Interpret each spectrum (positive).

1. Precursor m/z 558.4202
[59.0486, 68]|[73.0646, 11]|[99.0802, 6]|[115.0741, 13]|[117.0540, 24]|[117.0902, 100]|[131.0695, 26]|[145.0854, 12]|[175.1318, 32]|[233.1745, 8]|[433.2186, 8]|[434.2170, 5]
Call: Best structure, with high confidence: PPG (9), CC(O)COC(C)COC(C)COC(C)COC(C)COC(C)COC(C)COC(C)COC(C)CO (C27H56O10, [M+NH4]+). Confidence 0.91. RT = 7.8 min.
Possible structures for C27H56O10 [M+NH4]+ (probability): PPG (9), CC(O)COC(C)COC(C)COC(C)COC(C)COC(C)COC(C)COC(C)COC(C)CO 91%; other 9%
Annotated peaks: 233.1745 C12H25O4+; 175.1318 C9H19O3+; 145.0854 C7H13O3+; 131.0695 C6H11O3+; 117.0902 C6H13O2+; 117.0540 C5H9O3+; 115.0741 C6H11O2+; 99.0802 C6H11O+; 73.0646 C4H9O+; 59.0486 C3H7O+

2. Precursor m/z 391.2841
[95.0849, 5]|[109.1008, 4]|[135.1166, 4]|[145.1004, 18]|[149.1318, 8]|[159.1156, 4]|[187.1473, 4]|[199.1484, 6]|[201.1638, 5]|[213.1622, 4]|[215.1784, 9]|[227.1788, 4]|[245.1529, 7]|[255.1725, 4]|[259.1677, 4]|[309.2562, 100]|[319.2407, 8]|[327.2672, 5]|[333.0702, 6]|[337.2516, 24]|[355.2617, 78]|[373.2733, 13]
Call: Formula C24H38O4, ion [M+H]+. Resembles 12-Ketolithocholic acid (CC(CCC(=O)O)C1CCC2C3CCC4CC(O)CCC4(C)C3CC(=O)C12C) but not peak for peak; possibly an isomer. Compound class: Steroids and steroid derivatives. RT = 8.4 min.
Annotated peaks: 355.2617 C24H35O2+ (loss of 2 H2O); 337.2516 C24H33O+ (loss of 3 H2O); 327.2672 C23H35O+ (loss of CH2O2 + H2O); 319.2407 C24H31+ (loss of H8O4); 309.2562 C23H33+ (loss of CH6O4); 259.1677 C17H23O2+; 245.1529 C16H21O2+; 227.1788 C17H23+; 215.1784 C16H23+; 213.1622 C16H21+; 201.1638 C15H21+; 187.1473 C14H19+; 159.1156 C12H15+; 149.1318 C11H17+; 145.1004 C11H13+; 135.1166 C10H15+; 109.1008 C8H13+; 95.0849 C7H11+

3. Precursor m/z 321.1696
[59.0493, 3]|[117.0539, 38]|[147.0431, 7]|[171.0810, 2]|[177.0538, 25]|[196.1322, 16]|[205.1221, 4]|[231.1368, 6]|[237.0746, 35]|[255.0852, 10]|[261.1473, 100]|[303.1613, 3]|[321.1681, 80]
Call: Likely formula C18H24O5 ([M+H]+, ion C18H25O5+). Confidence 0.88. RT = 7.7 min.
Annotated peaks: 321.1681 precursor; 261.1473 C16H21O3+ (loss of C2H4O2); 237.0746 C12H13O5+ (loss of C6H12); 231.1368 C15H19O2+ (loss of C3H6O3); 205.1221 C13H17O2+; 177.0538 C10H9O3+; 147.0431 C9H7O2+; 117.0539 C5H9O3+

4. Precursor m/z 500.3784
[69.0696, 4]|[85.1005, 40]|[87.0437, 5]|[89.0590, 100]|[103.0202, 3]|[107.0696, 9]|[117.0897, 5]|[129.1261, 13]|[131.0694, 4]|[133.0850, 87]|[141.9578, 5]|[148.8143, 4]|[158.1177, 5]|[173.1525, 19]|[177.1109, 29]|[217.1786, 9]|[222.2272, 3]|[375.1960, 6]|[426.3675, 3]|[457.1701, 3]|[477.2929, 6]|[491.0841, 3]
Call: Likely formula C24H50O9 ([M+NH4]+, ion C24H54NO9+). Class: Organooxygen compounds. Confidence 0.96. RT = 7.4 min.
Possible structures for C24H50O9 [M+NH4]+ (probability): CCCCCCOCCOCCOCCOCCOCCOCCOCCOCCOCC 35%; CCCCCCCCOCCOCCOCCOCCOCCOCCOCCOCCO 3%; other 62%
Annotated peaks: 217.1786 C12H25O3+; 177.1109 C8H17O4+; 173.1525 C10H21O2+; 158.1177 C8H16NO2+; 133.0850 C6H13O3+; 129.1261 C8H17O+; 117.0897 C6H13O2+; 107.0696 C4H11O3+; 89.0590 C4H9O2+; 87.0437 C4H7O2+; 85.1005 C6H13+

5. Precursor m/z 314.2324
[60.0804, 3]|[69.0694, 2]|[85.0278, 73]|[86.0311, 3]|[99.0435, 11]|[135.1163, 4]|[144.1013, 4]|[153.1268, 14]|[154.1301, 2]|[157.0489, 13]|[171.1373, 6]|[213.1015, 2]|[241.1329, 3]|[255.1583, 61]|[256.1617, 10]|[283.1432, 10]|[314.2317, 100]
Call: [M+H]+ of CAR 10:1, C17H31NO4 (rule-based lipid annotation). The chain is known only by its carbons and double bonds. RT = 7.7 min.
Annotated peaks: 314.2317 precursor; 255.1583 C14H23O4+ (loss of C3H9N); 171.1373 C10H19O2+; 157.0489 C7H9O4+; 153.1268 C10H17O+; 144.1013 C7H14NO2+; 135.1163 C10H15+; 99.0435 C5H7O2+; 85.0278 C4H5O2+; 60.0804 C3H10N+

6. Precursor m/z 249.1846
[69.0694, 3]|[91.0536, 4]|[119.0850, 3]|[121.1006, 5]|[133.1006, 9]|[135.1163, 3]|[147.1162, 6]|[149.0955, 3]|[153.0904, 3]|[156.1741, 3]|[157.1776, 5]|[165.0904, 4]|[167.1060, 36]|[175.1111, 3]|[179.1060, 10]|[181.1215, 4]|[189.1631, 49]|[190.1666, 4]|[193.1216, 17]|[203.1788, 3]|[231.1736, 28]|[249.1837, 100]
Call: Composition C16H25O2+; not identified further. Confidence 1.00. RT = 8.2 min.
Annotated peaks: 249.1837 precursor; 231.1736 C16H23O+ (loss of H2O); 203.1788 C15H23+ (loss of CH2O2); 193.1216 C12H17O2+ (loss of C4H8); 189.1631 C14H21+ (loss of C2H4O2); 181.1215 C11H17O2+ (loss of C5H8); 179.1060 C11H15O2+ (loss of C5H10); 175.1111 C12H15O+ (loss of C4H10O); 167.1060 C10H15O2+ (loss of C6H10); 165.0904 C10H13O2+ (loss of C6H12); 153.0904 C9H13O2+ (loss of C7H12); 149.0955 C10H13O+; 147.1162 C11H15+; 135.1163 C10H15+; 133.1006 C10H13+; 121.1006 C9H13+; 119.0850 C9H11+; 91.0536 C7H7+; 69.0694 C5H9+

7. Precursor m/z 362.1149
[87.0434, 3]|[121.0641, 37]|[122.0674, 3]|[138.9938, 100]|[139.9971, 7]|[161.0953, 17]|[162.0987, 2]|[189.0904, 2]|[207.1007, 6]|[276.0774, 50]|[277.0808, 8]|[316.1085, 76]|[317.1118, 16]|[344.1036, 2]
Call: Putatively bezafibrate (C19H20ClNO4, [M+H]+): CC(C)(Oc1ccc(CCNC(=O)c2ccc(Cl)cc2)cc1)C(=O)O A positional isomer or stereoisomer could give the same spectrum. Compound class: Benzenoids > Benzene and substituted derivatives. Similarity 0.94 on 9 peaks. RT = 7.6 min.
Annotated peaks: 344.1036 C19H19ClNO3+ (loss of H2O); 316.1085 C18H19ClNO2+ (loss of CH2O2); 276.0774 C15H15ClNO2+ (loss of C4H6O2); 207.1007 C12H15O3+; 189.0904 C12H13O2+; 161.0953 C11H13O+; 138.9938 C7H4ClO+; 121.0641 C8H9O+; 87.0434 C4H7O2+

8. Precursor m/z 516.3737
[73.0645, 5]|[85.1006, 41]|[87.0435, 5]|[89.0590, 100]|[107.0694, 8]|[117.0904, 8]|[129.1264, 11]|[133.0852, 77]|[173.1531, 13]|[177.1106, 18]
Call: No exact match. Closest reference: Polidocanol, CCCCCCCCCCCCOCCOCCOCCOCCOCCOCCOCCOCCOCCO ([M+NH4]+ 600.4681), shifted by -84.0939 (-C6H12). Formula C24H50O10, [M+NH4]+. Likely change: C6H12 fewer (shorter chain). The link is tentative. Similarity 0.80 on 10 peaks. RT = 7.4 min.
Annotated peaks: 177.1106 C8H17O4+; 173.1531 C10H21O2+; 133.0852 C6H13O3+; 129.1264 C8H17O+; 117.0904 C6H13O2+; 107.0694 C4H11O3+; 89.0590 C4H9O2+; 87.0435 C4H7O2+; 85.1006 C6H13+; 73.0645 C4H9O+

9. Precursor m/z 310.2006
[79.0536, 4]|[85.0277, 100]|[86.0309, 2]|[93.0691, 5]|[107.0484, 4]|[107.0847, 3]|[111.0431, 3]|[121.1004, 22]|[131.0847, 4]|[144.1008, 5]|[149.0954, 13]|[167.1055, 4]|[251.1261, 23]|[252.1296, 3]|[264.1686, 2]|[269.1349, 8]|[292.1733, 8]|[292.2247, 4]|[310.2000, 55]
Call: Lipid: CAR 10:3 (C17H27NO4, [M+H]+). RT = 7.0 min.
Annotated peaks: 310.2000 precursor; 251.1261 C14H19O4+ (loss of C3H9N); 167.1055 C10H15O2+; 149.0954 C10H13O+; 144.1008 C7H14NO2+; 131.0847 C10H11+; 121.1004 C9H13+; 93.0691 C7H9+; 85.0277 C4H5O2+; 79.0536 C6H7+

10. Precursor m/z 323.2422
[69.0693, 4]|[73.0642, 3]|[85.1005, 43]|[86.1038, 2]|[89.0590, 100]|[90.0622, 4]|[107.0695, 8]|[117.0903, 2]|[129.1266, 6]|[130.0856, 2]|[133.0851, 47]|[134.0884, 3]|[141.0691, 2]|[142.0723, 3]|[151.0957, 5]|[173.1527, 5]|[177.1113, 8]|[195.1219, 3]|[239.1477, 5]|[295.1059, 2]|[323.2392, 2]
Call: Likely formula C16H34O6 ([M+H]+, ion C16H35O6+). Class: Organooxygen compounds. Confidence 0.99. RT = 7.1 min.
Possible structures for C16H34O6 [M+H]+ (probability): 2-[2-[2-[2-(2-hexoxyethoxy)ethoxy]ethoxy]ethoxy]ethanol, CCCCCCOCCOCCOCCOCCOCCO 49%; CC(C)CCCOCCOCCOCCOCCOCCO 13%; CCC(C)CCOCCOCCOCCOCCOCCO 10%; other 28%
Annotated peaks: 323.2392 precursor; 239.1477 C10H23O6+ (loss of C6H12); 177.1113 C8H17O4+; 173.1527 C10H21O2+; 151.0957 C6H15O4+; 133.0851 C6H13O3+; 129.1266 C8H17O+; 107.0695 C4H11O3+; 89.0590 C4H9O2+; 85.1005 C6H13+

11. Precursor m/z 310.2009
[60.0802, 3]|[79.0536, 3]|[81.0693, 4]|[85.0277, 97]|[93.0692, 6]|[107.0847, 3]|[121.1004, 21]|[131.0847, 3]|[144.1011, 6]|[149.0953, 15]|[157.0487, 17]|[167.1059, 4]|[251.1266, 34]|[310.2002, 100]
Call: Lipid: CAR 10:3 (C17H27NO4, [M+H]+). RT = 6.7 min.
Annotated peaks: 310.2002 precursor; 251.1266 C14H19O4+ (loss of C3H9N); 167.1059 C10H15O2+; 157.0487 C7H9O4+; 149.0953 C10H13O+; 144.1011 C7H14NO2+; 121.1004 C9H13+; 93.0692 C7H9+; 85.0277 C4H5O2+; 81.0693 C6H9+

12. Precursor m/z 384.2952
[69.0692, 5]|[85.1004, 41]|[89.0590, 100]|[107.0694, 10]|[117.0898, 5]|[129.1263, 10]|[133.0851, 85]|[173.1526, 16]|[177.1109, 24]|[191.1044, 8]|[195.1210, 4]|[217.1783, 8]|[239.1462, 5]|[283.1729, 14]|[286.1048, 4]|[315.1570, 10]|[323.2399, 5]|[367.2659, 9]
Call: Likely formula C18H38O7 ([M+NH4]+, ion C18H42NO7+). Class: Organooxygen compounds. Confidence 0.96. RT = 7.2 min.
Possible structures for C18H38O7 [M+NH4]+ (probability): CCCCCCOCCOCCOCCOCCOCCOCCO 16%; CCC(C)CCOCCOCCOCCOCCOCCOCCO 10%; CC(C)CCCOCCOCCOCCOCCOCCOCCO (in silico) 4%; other 70%
Annotated peaks: 283.1729 C12H27O7+; 177.1109 C8H17O4+; 173.1526 C10H21O2+; 133.0851 C6H13O3+; 129.1263 C8H17O+; 117.0898 C6H13O2+; 107.0694 C4H11O3+; 89.0590 C4H9O2+; 85.1004 C6H13+; 69.0692 C5H9+

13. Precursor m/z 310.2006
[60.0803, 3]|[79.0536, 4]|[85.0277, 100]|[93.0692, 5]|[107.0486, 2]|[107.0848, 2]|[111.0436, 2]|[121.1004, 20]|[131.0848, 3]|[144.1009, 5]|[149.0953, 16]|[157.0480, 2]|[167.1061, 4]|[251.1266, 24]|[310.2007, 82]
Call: Lipid: CAR 10:3 (C17H27NO4, [M+H]+). RT = 7.2 min.
Annotated peaks: 310.2007 precursor; 251.1266 C14H19O4+ (loss of C3H9N); 149.0953 C10H13O+; 144.1009 C7H14NO2+; 121.1004 C9H13+; 93.0692 C7H9+; 85.0277 C4H5O2+

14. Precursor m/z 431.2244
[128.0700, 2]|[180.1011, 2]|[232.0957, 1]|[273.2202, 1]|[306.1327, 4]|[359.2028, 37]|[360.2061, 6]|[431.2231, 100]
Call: Level 4: C23H28F2N4O2 | [M+H]+. RT = 7.1 min.
Annotated peaks: 431.2231 precursor; 359.2028 C20H25F2N4+ (loss of C3H4O2); 180.1011 C10H14NO2+; 128.0700 C6H10NO2+

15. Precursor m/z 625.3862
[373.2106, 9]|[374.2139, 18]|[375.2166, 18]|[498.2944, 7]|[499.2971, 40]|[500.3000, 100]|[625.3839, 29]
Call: Not annotated. RT = 8.0 min

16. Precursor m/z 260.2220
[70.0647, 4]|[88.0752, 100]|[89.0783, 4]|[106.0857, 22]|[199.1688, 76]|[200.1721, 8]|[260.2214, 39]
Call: Likely formula C14H29NO3 ([M+H]+, ion C14H30NO3+). Class: Fatty Acyls. Confidence 1.00. RT = 8.0 min.
Possible structures for C14H29NO3 [M+H]+ (probability): N,N-bis(2-hydroxyethyl)decanamide, CCCCCCCCCC(=O)N(CCO)CCO 30%; 2-(2-hydroxyethylamino)ethyl decanoate, CCCCCCCCCC(=O)OCCNCCO 9%; other 61%
Annotated peaks: 260.2214 precursor; 199.1688 C12H23O2+ (loss of C2H7NO); 106.0857 C4H12NO2+; 88.0752 C4H10NO+; 70.0647 C4H8N+

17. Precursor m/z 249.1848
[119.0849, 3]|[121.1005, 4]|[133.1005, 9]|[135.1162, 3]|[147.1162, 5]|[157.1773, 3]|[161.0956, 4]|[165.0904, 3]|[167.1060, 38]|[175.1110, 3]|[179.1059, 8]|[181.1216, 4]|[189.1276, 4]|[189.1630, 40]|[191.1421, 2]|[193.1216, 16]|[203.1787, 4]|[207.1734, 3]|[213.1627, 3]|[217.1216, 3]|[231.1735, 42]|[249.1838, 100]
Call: Likely formula C16H24O2 ([M+H]+, ion C16H25O2+). Confidence 0.91. RT = 8.2 min.
Annotated peaks: 249.1838 precursor; 231.1735 C16H23O+ (loss of H2O); 213.1627 C16H21+ (loss of 2 H2O); 207.1734 C14H23O+ (loss of C2H2O); 203.1787 C15H23+ (loss of CH2O2); 193.1216 C12H17O2+ (loss of C4H8); 191.1421 C13H19O+ (loss of C3H6O); 189.1630 C14H21+ (loss of C2H4O2); 181.1216 C11H17O2+ (loss of C5H8); 179.1059 C11H15O2+ (loss of C5H10); 175.1110 C12H15O+ (loss of C4H10O); 167.1060 C10H15O2+ (loss of C6H10); 165.0904 C10H13O2+ (loss of C6H12); 161.0956 C11H13O+ (loss of C5H12O); 147.1162 C11H15+; 135.1162 C10H15+; 133.1005 C10H13+; 121.1005 C9H13+; 119.0849 C9H11+

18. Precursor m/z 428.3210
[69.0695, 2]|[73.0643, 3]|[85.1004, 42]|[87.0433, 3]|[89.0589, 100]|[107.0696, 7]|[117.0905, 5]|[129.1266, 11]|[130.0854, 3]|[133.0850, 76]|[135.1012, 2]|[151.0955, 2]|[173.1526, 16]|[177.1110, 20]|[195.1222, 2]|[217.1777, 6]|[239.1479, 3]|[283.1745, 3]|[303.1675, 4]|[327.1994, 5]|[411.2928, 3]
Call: Likely formula C20H42O8 ([M+NH4]+, ion C20H46NO8+). Class: Organooxygen compounds. Confidence 0.99. RT = 7.3 min.
Possible structures for C20H42O8 [M+NH4]+ (probability): CCCCCCOCCOCCOCCOCCOCCOCCOCCO 47%; CCC(C)CCOCCOCCOCCOCCOCCOCCOCCO 12%; other 41%
Annotated peaks: 327.1994 C14H31O8+; 177.1110 C8H17O4+; 173.1526 C10H21O2+; 133.0850 C6H13O3+; 129.1266 C8H17O+; 117.0905 C6H13O2+; 107.0696 C4H11O3+; 89.0589 C4H9O2+; 85.1004 C6H13+

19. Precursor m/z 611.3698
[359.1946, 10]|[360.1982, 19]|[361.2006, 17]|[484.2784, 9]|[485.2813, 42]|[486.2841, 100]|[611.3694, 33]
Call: No confident match or formula. RT = 7.4 min

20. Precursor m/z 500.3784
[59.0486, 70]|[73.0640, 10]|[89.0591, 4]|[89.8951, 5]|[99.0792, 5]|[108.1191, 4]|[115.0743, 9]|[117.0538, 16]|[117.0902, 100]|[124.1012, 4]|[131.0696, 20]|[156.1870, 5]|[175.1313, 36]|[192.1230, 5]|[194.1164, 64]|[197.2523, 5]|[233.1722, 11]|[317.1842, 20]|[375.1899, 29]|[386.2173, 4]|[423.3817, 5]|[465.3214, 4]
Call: Composition C24H54NO9+; not identified further. Class: Organooxygen compounds. Confidence 0.99. RT = 7.1 min.
Annotated peaks: 194.1164 C11H16NO2+; 192.1230 C8H18NO4+; 175.1313 C9H19O3+; 131.0696 C6H11O3+; 117.0902 C6H13O2+; 117.0538 C5H9O3+; 115.0743 C6H11O2+; 99.0792 C6H11O+; 89.0591 C4H9O2+; 73.0640 C4H9O+; 59.0486 C3H7O+

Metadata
Source given for the study: environmental samples
Acquired on: LTQ Orbitrap Elite
Material: seawater or river water, PPL solid-phase extract
Title: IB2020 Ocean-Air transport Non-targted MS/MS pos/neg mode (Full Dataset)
